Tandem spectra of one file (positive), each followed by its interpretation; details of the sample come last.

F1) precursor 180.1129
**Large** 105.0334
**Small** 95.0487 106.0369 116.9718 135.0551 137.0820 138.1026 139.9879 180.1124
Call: Tentative composition C9H14N3O+. tR 702 s.
Peaks:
  105.0334: C7H5O+ (loss of C2H9N3)
  135.0551: C7H7N2O+ (loss of C2H7N)
  138.1026: C7H12N3+ (loss of C2H2O)
  180.1124: C9H14N3O+ (precursor)

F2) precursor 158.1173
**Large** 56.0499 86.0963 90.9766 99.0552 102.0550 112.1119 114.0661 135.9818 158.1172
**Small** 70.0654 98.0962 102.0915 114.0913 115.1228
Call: Ion C8H16NO2+, likely [M+H]+ of C8H15NO2; structure open. tR 703 s.
Peaks:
  56.0499: C3H6N+ (loss of C5H10O2)
  70.0654: C4H8N+ (loss of C4H8O2)
  86.0963: C5H12N+ (loss of C3H4O2)
  98.0962: C6H12N+ (loss of C2H4O2)
  102.0550: C4H8NO2+ (loss of C4H8)
  102.0915: C5H12NO+ (loss of C3H4O)
  112.1119: C7H14N+ (loss of CH2O2)
  114.0913: C6H12NO+ (loss of C2H4O)
  158.1172: C8H16NO2+ (precursor)

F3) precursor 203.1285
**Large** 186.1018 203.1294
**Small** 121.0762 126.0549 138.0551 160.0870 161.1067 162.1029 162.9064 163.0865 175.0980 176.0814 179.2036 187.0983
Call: Ion formula C11H15N4+; adduct and structure open. tR 703 s.
Peaks:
  121.0762: C7H9N2+ (loss of C4H6N2)
  160.0870: C9H10N3+ (loss of C2H5N)
  161.1067: C10H13N2+ (loss of CH2N2)
  162.1029: C9H12N3+ (loss of C2H3N)
  175.0980: C9H11N4+ (loss of C2H4)
  186.1018: C11H12N3+ (loss of NH3)
  187.0983: C10H11N4+ (loss of CH4)
  203.1294: C11H15N4+ (precursor)

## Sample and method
Species: Homo sapiens
Instrument: Q Exactive
Material: urine
Clinical group: type 1 diabetes, overweight
Method: C18 RP-UHPLC, positive mode, Q Exactive
Dataset: IIN - Seed Urine Data
Keywords: Urine, Diabetes, Human
MassIVE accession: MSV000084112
